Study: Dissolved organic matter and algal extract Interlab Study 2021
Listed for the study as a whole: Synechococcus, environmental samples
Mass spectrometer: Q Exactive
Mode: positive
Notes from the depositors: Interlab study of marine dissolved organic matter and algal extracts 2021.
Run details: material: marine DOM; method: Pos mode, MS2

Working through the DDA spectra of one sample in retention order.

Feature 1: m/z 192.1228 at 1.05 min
57.035[201] "C3H5O+", 71.050[228] "C4H7O+", 74.061[496] "C3H8NO+", 88.077[236] "C4H10NO+", 98.061[344] "C5H8NO+ (loss of C3H10O3)", 99.045[184] "C5H7O2+ (loss of C3H11NO2)", 100.076[109] "C5H10NO+ (loss of C3H8O3)", 102.056[185] "C4H8NO2+ (loss of C4H10O2)", 103.040[208] "C4H7O3+ (loss of C4H11NO)", 104.108[150] "C5H14NO+ (loss of C3H4O3)",
112.076[96] "C6H10NO+ (loss of C2H8O3)", 113.060[99] "C6H9O2+ (loss of C2H9NO2)", 116.071[123] "C5H10NO2+ (loss of C3H8O2)", 118.087[452] "C5H12NO2+ (loss of C3H6O2)", 128.020[456], 131.071[961] "C6H11O3+ (loss of C2H7NO)", 132.102[116] "C6H14NO2+ (loss of C2H4O2)", 142.087[195] "C7H12NO2+ (loss of CH6O2)", 146.030[140], 160.097[540] "C7H14NO3+ (loss of CH4O)",
174.113[350] "C8H16NO3+ (loss of H2O)", 192.123[999] "precursor"
Result: Composition C8H18NO4+; not identified further. Confidence 1.00.

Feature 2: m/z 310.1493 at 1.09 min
56.051[98] "C3H6N+", 57.035[143] "C3H5O+", 74.061[471] "C3H8NO+", 80.949[80], 85.029[88] "C4H5O2+", 87.045[146] "C4H7O2+", 98.061[158] "C5H8NO+", 103.040[266] "C4H7O3+", 116.071[287] "C5H10NO2+", 123.081[156],
124.113[154] "C8H14N+", 130.087[440] "C6H12NO2+", 144.066[146] "C6H10NO3+", 146.082[115] "C6H12NO3+", 148.097[315] "C6H14NO3+", 158.082[747] "C7H12NO3+", 218.103[409] "C9H16NO5+ (loss of C3H8O3)", 260.114[128] "C11H18NO6+ (loss of CH6O2)", 274.129[139] "C12H20NO6+ (loss of 2 H2O)", 278.124[200] "C11H20NO7+ (loss of CH4O)",
292.139[564], 310.153[999] "precursor"
Result: Likely formula C12H23NO8 ([M+H]+, ion C12H24NO8+). Confidence 0.96.

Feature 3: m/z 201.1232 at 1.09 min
62.061[188] "C2H8NO+", 70.066[46] "C4H8N+", 75.045[42] "C3H7O2+", 82.946[29], 84.045[53] "C4H6NO+", 85.066[41] "C5H9O+", 86.097[26] "C5H12N+", 98.061[34] "C5H8NO+", 99.045[22] "C5H7O2+", 102.092[523] "C5H12NO+ (loss of C4H5NO2)",
111.045[22] "C6H7O2+ (loss of C3H10N2O)", 123.117[26], 126.056[25] "C6H8NO2+ (loss of C3H9NO)", 128.071[32] "C6H10NO2+ (loss of C3H7NO)", 142.087[35] "C7H12NO2+ (loss of C2H5NO)", 146.118[25] "C7H16NO2+ (loss of C2HNO)", 165.103[24] "C9H13N2O+ (loss of 2 H2O)", 182.118[24], 184.098[23] "C9H14NO3+ (loss of NH3)", 186.101[496],
187.104[36], 201.124[999] "precursor"
Result: Composition C9H17N2O3+; not identified further. Confidence 1.00.

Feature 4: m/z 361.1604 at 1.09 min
184.085[37] "C8H12N2O3+•", 185.093[13] "C8H13N2O3+", 213.088[24] "C9H13N2O4+", 237.087[16], 244.106[53] "C10H16N2O5+•", 245.089[12], 255.098[14] "C11H15N2O5+", 268.106[58] "C12H16N2O5+•", 269.114[285] "C12H17N2O5+ (loss of C3H8O3)", 270.118[25],
286.117[15], 287.124[21] "C12H19N2O6+ (loss of C3H6O2)", 293.114[24] "C14H17N2O5+ (loss of CH8O3)", 296.101[83] "C13H16N2O6+•", 297.108[30], 315.119[30] "C13H19N2O7+ (loss of C2H6O)", 316.126[18], 328.127[112] "C14H20N2O7+•", 329.132[14], 331.151[25] "C14H23N2O7+ (loss of CH2O)",
346.138[66] "C14H22N2O8+•", 361.161[999] "precursor"
Result: Likely formula C15H24N2O8 ([M+H]+, ion C15H25N2O8+). Confidence 0.97.

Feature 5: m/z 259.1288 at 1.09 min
137.071[6], 149.071[6], 151.087[15] "C8H11N2O+", 163.087[10], 170.082[17] "C8H12NO3+ (loss of C3H7NO2)", 181.098[7], 184.085[147] "C8H12N2O3+•", 185.092[41] "C8H13N2O3+ (loss of C3H6O2)", 199.108[13] "C9H15N2O3+ (loss of C2H4O2)", 208.085[9],
211.108[13] "C10H15N2O3+ (loss of CH4O2)", 212.079[34] "C9H12N2O4+•", 213.087[82] "C9H13N2O4+ (loss of C2H6O)", 214.093[11], 223.108[46] "C11H15N2O3+ (loss of 2 H2O)", 226.095[6], 241.119[12] "C11H17N2O4+ (loss of H2O)", 244.106[265] "C10H16N2O5+•", 245.109[24], 259.130[999] "precursor"
Result: Composition C11H19N2O5+; not identified further. Confidence 1.00.

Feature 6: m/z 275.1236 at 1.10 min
80.949[14], 90.056[9] "C3H8NO2+", 138.055[8] "C7H8NO2+", 140.071[14] "C7H10NO2+", 152.058[12], 167.082[44] "C8H11N2O2+", 180.066[8] "C9H10NO3+ (loss of C2H9NO3)", 184.061[10] "C8H10NO4+ (loss of C3H9NO2)", 198.077[10] "C9H12NO4+ (loss of C2H7NO2)", 200.080[87] "C8H12N2O4+•",
201.087[20] "C8H13N2O4+ (loss of C3H6O2)", 211.072[18] "C9H11N2O4+ (loss of C2H8O2)", 212.079[15], 213.088[24] "C9H13N2O4+ (loss of C2H6O2)", 215.103[10] "C9H15N2O4+ (loss of C2H4O2)", 227.103[37] "C10H15N2O4+ (loss of CH4O2)", 228.074[22] "C9H12N2O5+•", 229.083[42] "C9H13N2O5+ (loss of C2H6O)", 239.103[16] "C11H15N2O4+ (loss of 2 H2O)", 260.101[183] "C10H16N2O6+•",
261.104[15], 275.125[999] "precursor"
Result: Likely formula C11H18N2O6 ([M+H]+, ion C11H19N2O6+). Confidence 0.99.

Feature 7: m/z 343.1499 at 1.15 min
70.066[20] "C4H8N+", 85.029[15] "C4H5O2+", 138.055[20] "C7H8NO2+", 193.098[16] "C10H13N2O2+", 247.109[25] "C13H15N2O3+ (loss of C2H8O4)", 251.103[17] "C12H15N2O4+ (loss of C3H8O3)", 253.119[34] "C12H17N2O4+ (loss of C3H6O3)", 255.098[66] "C11H15N2O5+ (loss of C4H8O2)", 265.118[19], 268.106[13] "C12H16N2O5+•",
275.104[13] "C14H15N2O4+ (loss of CH8O3)", 282.122[50] "C13H18N2O5+•", 283.129[65] "C13H19N2O5+ (loss of C2H4O2)", 284.136[27], 293.114[24] "C14H17N2O5+ (loss of CH6O2)", 297.109[102] "C13H17N2O6+ (loss of C2H6O)", 297.145[80] "C14H21N2O5+ (loss of CH2O2)", 310.116[63] "C14H18N2O6+•", 311.124[27] "C14H19N2O6+ (loss of CH4O)", 328.127[90] "C14H20N2O7+•",
329.130[13], 343.151[999] "precursor"
Result: Composition C15H23N2O7+; not identified further. Likely class: Carboxylic acids and derivatives. Confidence 1.00.

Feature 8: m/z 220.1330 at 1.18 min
60.045[40] "C2H6NO+", 60.082[43] "C3H10N+", 83.050[71] "C5H7O+", 85.029[50] "C4H5O2+", 87.045[69] "C4H7O2+", 88.077[46] "C4H10NO+", 97.066[51] "C6H9O+", 99.045[56] "C5H7O2+", 101.061[65] "C5H9O2+", 111.045[60] "C6H7O2+",
112.076[47] "C6H10NO+", 120.058[45] "C8H8O+•", 128.071[74] "C6H10NO2+ (loss of C7H8)", 132.102[41] "C6H14NO2+ (loss of C7H4)", 156.103[36] "C8H14NO2+ (loss of C5H4)", 159.066[61], 170.082[58], 179.981[41], 188.129[62], 197.992[67],
202.123[41] "C13H16NO+ (loss of H2O)", 220.133[999] "precursor"
Result: Best ion formula, uncertain: C13H18NO2+. Confidence 0.59.

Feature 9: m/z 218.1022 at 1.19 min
83.050[97] "C5H7O+", 84.045[372] "C4H6NO+", 85.029[201] "C4H5O2+", 96.045[151] "C5H6NO+", 97.029[84] "C5H5O2+", 97.066[109] "C6H9O+", 98.061[185] "C5H8NO+", 99.045[410] "C5H7O2+", 111.045[174] "C6H7O2+", 123.081[140],
125.060[86] "C7H9O2+ (loss of C2H7NO3)", 126.056[562] "C6H8NO2+ (loss of C3H8O3)", 129.055[84] "C6H9O3+ (loss of C3H7NO2)", 138.055[999] "C7H8NO2+ (loss of C2H8O3)", 140.071[169] "C7H10NO2+ (loss of C2H6O3)", 141.055[84] "C7H9O3+ (loss of C2H7NO2)", 144.066[120] "C6H10NO3+ (loss of C3H6O2)", 158.082[158] "C7H12NO3+ (loss of C2H4O2)", 168.066[174] "C8H10NO3+ (loss of CH6O2)", 175.016[100],
182.082[118] "C9H12NO3+ (loss of 2 H2O)", 200.092[104] "C9H14NO4+ (loss of H2O)"
Result: Composition C9H16NO5+; not identified further. Confidence 1.00.

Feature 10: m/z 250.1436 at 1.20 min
57.035[64] "C3H5O+", 58.066[52] "C3H8N+", 60.082[50] "C3H10N+", 69.034[55] "C4H5O+", 75.045[67] "C3H7O2+", 84.045[52] "C4H6NO+", 85.029[87] "C4H5O2+", 87.045[209] "C4H7O2+", 101.060[94] "C5H9O2+", 117.055[45] "C5H9O3+",
123.081[91], 126.056[73] "C6H8NO2+", 129.055[54] "C6H9O3+", 138.055[71] "C7H8NO2+", 158.082[61] "C7H12NO3+ (loss of C7H8)", 158.118[95] "C8H16NO2+ (loss of C6H4O)", 159.066[57], 187.124[61], 231.114[45], 232.137[48],
233.130[45], 250.144[999] "precursor"
Result: Best ion formula, uncertain: C14H20NO3+. Confidence 0.82.

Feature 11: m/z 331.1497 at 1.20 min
58.066[43] "C3H8N+", 60.045[42] "C2H6NO+", 70.066[61] "C4H8N+", 72.082[59] "C4H10N+", 84.045[62] "C4H6NO+", 84.082[48] "C5H10N+", 86.061[63] "C4H8NO+", 86.097[111] "C5H12N+", 98.061[67] "C5H8NO+", 102.056[45] "C4H8NO2+",
110.061[46] "C6H8NO+", 116.071[55] "C5H10NO2+", 126.056[55] "C6H8NO2+", 138.055[53] "C7H8NO2+", 152.071[42] "C8H10NO2+", 168.066[55] "C8H10NO3+", 209.093[40] "C10H13N2O3+", 256.105[177], 257.114[163] "C11H17N2O5+ (loss of C3H6O2)", 285.109[85] "C12H17N2O6+ (loss of C2H6O)",
316.127[259] "C13H20N2O7+•", 331.152[999] "precursor"
Result: Likely formula C14H22N2O7 ([M+H]+, ion C14H23N2O7+). Confidence 0.94.

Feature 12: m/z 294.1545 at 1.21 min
58.066[291] "C3H8N+", 70.066[281] "C4H8N+", 72.082[276] "C4H10N+", 74.061[300] "C3H8NO+", 83.050[298] "C5H7O+", 84.045[293] "C4H6NO+", 84.082[284] "C5H10N+", 85.029[509] "C4H5O2+", 97.029[250] "C5H5O2+", 99.045[280] "C5H7O2+",
110.061[241] "C6H8NO+", 111.045[349] "C6H7O2+", 116.071[275] "C5H10NO2+", 120.081[264] "C8H10N+", 126.056[282] "C6H8NO2+", 138.055[246] "C7H8NO2+", 152.071[241] "C8H10NO2+", 244.119[514] "C11H18NO5+ (loss of CH6O2)", 249.125[273], 262.130[999] "C11H20NO6+ (loss of CH4O)",
276.144[524], 277.119[456]
Result: Likely formula C12H23NO7 ([M+H]+, ion C12H24NO7+). Confidence 0.94.

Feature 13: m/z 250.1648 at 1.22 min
57.035[27] "C3H5O+", 58.066[25] "C3H8N+", 60.082[21] "C3H10N+", 69.035[21] "C4H5O+", 75.045[25] "C3H7O2+", 85.029[38] "C4H5O2+", 87.045[89] "C4H7O2+", 101.060[40] "C5H9O2+", 111.045[21] "C6H7O2+", 123.081[53],
126.056[34] "C6H8NO2+", 129.055[20] "C6H9O3+", 138.055[34], 158.082[25], 158.118[36] "C8H16NO2+ (loss of C3H8O3)", 159.066[24], 176.107[21], 218.103[26], 232.138[23], 233.093[30],
233.130[27], 250.166[999] "precursor"
Result: Composition C11H24NO5+; not identified further. Confidence 0.97.

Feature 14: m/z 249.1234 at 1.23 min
58.066[31] "C3H8N+", 69.035[26] "C4H5O+", 75.045[25] "C3H7O2+", 84.045[35] "C4H6NO+", 85.029[37] "C4H5O2+", 87.045[68] "C4H7O2+", 98.061[28] "C5H8NO+", 111.045[31] "C6H7O2+", 126.056[58] "C6H8NO2+", 128.071[30] "C6H10NO2+",
138.055[62] "C7H8NO2+", 144.066[30] "C6H10NO3+", 158.081[33] "C7H12NO3+ (loss of C6H5N)", 158.096[28] "C11H12N+ (loss of C2H5NO3)", 172.100[24] "C11H12N2+•", 187.124[100] "C12H15N2+ (loss of CH2O3)", 193.997[36], 212.008[46], 231.115[70] "C13H15N2O2+ (loss of H2O)", 232.099[30] "C13H14NO3+ (loss of NH3)",
232.137[28], 249.123[999] "precursor"
Result: Best ion formula, uncertain: C13H17N2O3+. Confidence 0.72.

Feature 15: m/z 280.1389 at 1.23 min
57.071[250] "C4H9+", 60.046[218] "C2H6NO+", 70.066[262] "C4H8N+", 74.061[291] "C3H8NO+", 85.029[306] "C4H5O2+", 97.029[229] "C5H5O2+", 111.045[218] "C6H7O2+", 116.071[256] "C5H10NO2+", 120.081[223] "C8H10N+", 123.081[253],
127.040[269] "C6H7O3+", 136.076[342] "C8H10NO+", 149.024[999] "C8H5O3+", 212.092[229] "C10H14NO4+ (loss of CH8O3)", 230.103[289] "C10H16NO5+ (loss of CH6O2)", 244.117[241], 245.132[286], 248.113[576] "C10H18NO6+ (loss of CH4O)", 261.124[312], 262.128[739],
263.103[472], 263.140[610]
Result: Likely formula C11H21NO7 ([M+H]+, ion C11H22NO7+). Confidence 0.94.

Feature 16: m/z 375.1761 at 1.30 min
72.082[55] "C4H10N+", 84.045[40] "C4H6NO+", 85.029[67] "C4H5O2+", 86.097[56] "C5H12N+", 102.056[29] "C4H8NO2+", 126.056[52] "C6H8NO2+", 128.071[42] "C6H10NO2+", 138.055[39] "C7H8NO2+", 145.050[43] "C6H9O4+", 170.081[42] "C8H12NO3+",
244.107[49] "C10H16N2O5+•", 256.107[35] "C11H16N2O5+•", 257.113[45], 283.128[42], 310.117[61] "C14H18N2O6+•", 311.124[48] "C14H19N2O6+ (loss of C2H8O2)", 315.121[32] "C13H19N2O7+ (loss of C3H8O)", 316.127[70] "C13H20N2O7+•", 331.151[165] "C14H23N2O7+ (loss of C2H4O)", 342.143[47] "C15H22N2O7+•",
360.152[48], 375.178[999] "precursor"
Result: Likely formula C16H26N2O8 ([M+H]+, ion C16H27N2O8+). Confidence 0.90.

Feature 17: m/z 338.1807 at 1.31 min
58.066[433] "C3H8N+", 70.066[272] "C4H8N+", 74.061[730] "C3H8NO+", 84.045[406] "C4H6NO+", 85.029[449] "C4H5O2+", 87.045[379] "C4H7O2+", 88.077[460] "C4H10NO+", 98.061[495] "C5H8NO+", 111.045[261] "C6H7O2+", 112.077[262] "C6H10NO+",
116.072[257] "C5H10NO2+", 118.087[453] "C5H12NO2+", 126.056[336] "C6H8NO2+", 130.087[550] "C6H12NO2+", 144.102[384] "C7H14NO2+", 146.082[471] "C6H12NO3+", 160.097[999] "C7H14NO3+", 174.113[404] "C8H16NO3+", 306.155[797] "C13H24NO7+ (loss of CH4O)", 320.172[439] "C14H26NO7+ (loss of H2O)",
321.111[264], 321.143[261]
Result: Likely formula C14H27NO8 ([M+H]+, ion C14H28NO8+). Likely class: Organooxygen compounds. Confidence 0.94.

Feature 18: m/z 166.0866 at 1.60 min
79.056[19], 84.961[359], 93.071[20], 95.050[12], 101.026[24], 102.023[46], 102.972[123], 103.055[32], 107.050[27], 107.087[16],
119.037[18], 120.034[34], 120.082[999] "C8H10N+ (loss of CH2O2)", 120.982[96], 121.066[13], 121.085[66], 131.050[30], 138.993[18], 142.968[47], 143.998[22],
149.061[17], 166.088[60] "precursor"
Result: Composition C9H12NO2+; not identified further. May be an in-source fragment. Confidence 1.00.

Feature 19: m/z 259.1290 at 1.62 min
151.087[15] "C8H11N2O+", 152.072[11] "C8H10NO2+", 160.098[5], 163.087[10], 170.082[16] "C8H12NO3+ (loss of C3H7NO2)", 172.943[5], 181.098[6], 184.085[137] "C8H12N2O3+•", 185.093[38] "C8H13N2O3+ (loss of C3H6O2)", 199.109[13] "C9H15N2O3+ (loss of C2H4O2)",
208.086[9], 211.109[12] "C10H15N2O3+ (loss of CH4O2)", 212.080[34] "C9H12N2O4+•", 213.088[78] "C9H13N2O4+ (loss of C2H6O)", 214.093[8], 214.109[9], 223.109[46] "C11H15N2O3+ (loss of 2 H2O)", 226.096[6], 241.120[13] "C11H17N2O4+ (loss of H2O)", 244.107[254] "C10H16N2O5+•",
245.110[22], 259.130[999] "precursor"
Result: Likely formula C11H18N2O5 ([M+H]+, ion C11H19N2O5+). Confidence 1.00.
Chance of each structure for C11H18N2O5 [M+H]+: 0.29 aplysiapalythine C, CN=C1CC(O)(CO)CC(NCC(=O)O)=C1OC | 0.06 COC1=C(NC=C(O)CO)CC(O)(CO)CC1=N (in silico) | 0.65 something else

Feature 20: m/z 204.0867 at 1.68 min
60.046[172] "C2H6NO+", 69.035[61] "C4H5O+", 74.061[64] "C3H8NO+", 84.045[612] "C4H6NO+", 85.030[67] "C4H5O2+", 86.098[56] "C5H12N+", 96.045[207] "C5H6NO+", 97.029[131] "C5H5O2+", 98.061[195] "C5H8NO+", 99.045[64] "C5H7O2+",
102.092[90] "C5H12NO+", 103.096[61], 109.029[66] "C6H5O2+ (loss of C2H9NO3)", 126.056[999] "C6H8NO2+ (loss of C2H6O3)", 127.040[91] "C6H7O3+ (loss of C2H7NO2)", 138.056[776] "C7H8NO2+ (loss of CH6O3)", 139.983[103], 144.066[629] "C6H10NO3+ (loss of C2H4O2)", 149.024[97], 168.066[116] "C8H10NO3+ (loss of 2 H2O)",
186.077[137] "C8H12NO4+ (loss of H2O)", 204.085[85]
Result: Composition C8H14NO5+; not identified further. Likely class: Organooxygen compounds. May be an in-source fragment. Confidence 1.00.

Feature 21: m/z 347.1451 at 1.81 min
184.085[16] "C8H12N2O3+•", 185.093[12] "C8H13N2O3+", 197.093[10] "C9H13N2O3+", 211.109[14] "C10H15N2O3+", 213.088[12] "C9H13N2O4+", 228.111[29] "C10H16N2O4+•", 229.119[38] "C10H17N2O4+", 244.106[48] "C10H16N2O5+•", 245.090[12] "C10H15NO6+•", 255.099[43] "C11H15N2O5+ (loss of C3H8O3)",
257.114[32] "C11H17N2O5+ (loss of C3H6O3)", 258.122[12] "C11H18N2O5+•", 269.114[65] "C12H17N2O5+ (loss of C2H6O3)", 270.121[31] "C12H18N2O5+•", 279.098[21] "C13H15N2O5+ (loss of CH8O3)", 288.133[123] "C12H20N2O6+•", 289.137[12], 296.101[11], 314.112[55] "C13H18N2O7+•", 317.136[29] "C13H21N2O7+ (loss of CH2O)",
332.122[23] "C13H20N2O8+•", 347.146[999] "precursor"
Result: Likely formula C14H22N2O8 ([M+H]+, ion C14H23N2O8+). Confidence 0.99.
Chance of each structure for C14H22N2O8 [M+H]+: 0.12 Porphyra-334, COC1=C(NC(C(=O)O)C(C)O)CC(O)(CO)CC1=NCC(=O)O | 0.88 something else

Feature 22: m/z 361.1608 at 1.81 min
152.071[13] "C8H10NO2+", 184.085[32] "C8H12N2O3+•", 185.092[14] "C8H13N2O3+", 213.088[23] "C9H13N2O4+", 237.088[15], 244.107[47] "C10H16N2O5+•", 255.099[15] "C11H15N2O5+", 268.106[54] "C12H16N2O5+•", 269.114[276] "C12H17N2O5+ (loss of C3H8O3)", 270.119[26],
286.116[17], 287.125[19] "C12H19N2O6+ (loss of C3H6O2)", 293.114[24] "C14H17N2O5+ (loss of CH8O3)", 296.101[77] "C13H16N2O6+•", 297.108[27] "C13H17N2O6+ (loss of C2H8O2)", 315.120[30] "C13H19N2O7+ (loss of C2H6O)", 316.127[18], 328.128[108] "C14H20N2O7+•", 329.133[14], 331.151[22] "C14H23N2O7+ (loss of CH2O)",
346.138[64] "C14H22N2O8+•", 361.162[999] "precursor"
Result: Likely formula C15H24N2O8 ([M+H]+, ion C15H25N2O8+). Confidence 0.97.

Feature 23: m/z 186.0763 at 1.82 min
60.046[68] "C2H6NO+", 69.035[53] "C4H5O+", 70.066[39], 81.035[62] "C5H5O+", 83.050[43] "C5H7O+", 84.045[98] "C4H6NO+", 84.961[42], 96.045[157] "C5H6NO+ (loss of C3H6O3)", 97.029[92] "C5H5O2+ (loss of C3H7NO2)", 98.061[199] "C5H8NO+ (loss of C3H4O3)",
99.045[59] "C5H7O2+ (loss of C3H5NO2)", 109.029[67] "C6H5O2+ (loss of C2H7NO2)", 111.045[52] "C6H7O2+ (loss of C2H5NO2)", 125.061[36], 126.056[395] "C6H8NO2+ (loss of C2H4O2)", 127.040[108] "C6H7O3+ (loss of C2H5NO)", 138.056[999] "C7H8NO2+ (loss of CH4O2)", 139.059[58], 144.066[508] "C6H10NO3+ (loss of C2H2O)", 163.019[34],
168.066[150] "C8H10NO3+ (loss of H2O)", 186.077[221] "precursor"
Result: Composition C8H12NO4+; not identified further. Confidence 1.00.

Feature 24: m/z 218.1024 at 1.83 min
60.046[52] "C2H6NO+", 69.035[50] "C4H5O+", 72.082[68] "C4H10N+", 83.050[45] "C5H7O+", 84.046[248] "C4H6NO+", 85.030[104] "C4H5O2+", 96.045[126] "C5H6NO+", 97.029[77] "C5H5O2+", 98.061[137] "C5H8NO+", 99.045[117] "C5H7O2+",
111.045[131] "C6H7O2+", 126.056[422] "C6H8NO2+ (loss of C3H8O3)", 128.071[45] "C6H10NO2+ (loss of C3H6O3)", 138.056[999] "C7H8NO2+ (loss of C2H8O3)", 139.059[48], 140.071[87] "C7H10NO2+ (loss of C2H6O3)", 141.056[50] "C7H9O3+ (loss of C2H7NO2)", 144.066[100] "C6H10NO3+ (loss of C3H6O2)", 158.082[85] "C7H12NO3+ (loss of C2H4O2)", 168.066[171] "C8H10NO3+ (loss of CH6O2)",
200.092[54] "C9H14NO4+ (loss of H2O)", 218.103[87] "precursor"
Result: Composition C9H16NO5+; not identified further. Confidence 1.00.

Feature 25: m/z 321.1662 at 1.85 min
60.046[267] "C2H6NO+", 74.061[257] "C3H8NO+", 84.046[270] "C4H6NO+", 85.029[273] "C4H5O2+", 86.061[212] "C4H8NO+", 110.061[231] "C6H8NO+", 126.056[244] "C6H8NO2+", 128.071[270] "C6H10NO2+", 134.061[350] "C8H8NO+", 135.045[278] "C8H7O2+",
138.056[290] "C7H8NO2+", 152.071[273] "C8H10NO2+", 193.098[270] "C10H13N2O2+", 194.082[497] "C10H12NO3+", 235.109[332] "C12H15N2O3+ (loss of CH10O4)", 253.119[289] "C12H17N2O4+ (loss of CH8O3)", 262.130[300] "C11H20NO6+ (loss of C2H5NO)", 271.130[216] "C12H19N2O5+ (loss of CH6O2)", 289.141[295] "C12H21N2O6+ (loss of CH4O)", 290.162[241],
303.158[493], 321.169[999] "precursor"
Result: Likely formula C13H24N2O7 ([M+H]+, ion C13H25N2O7+). Confidence 0.92.
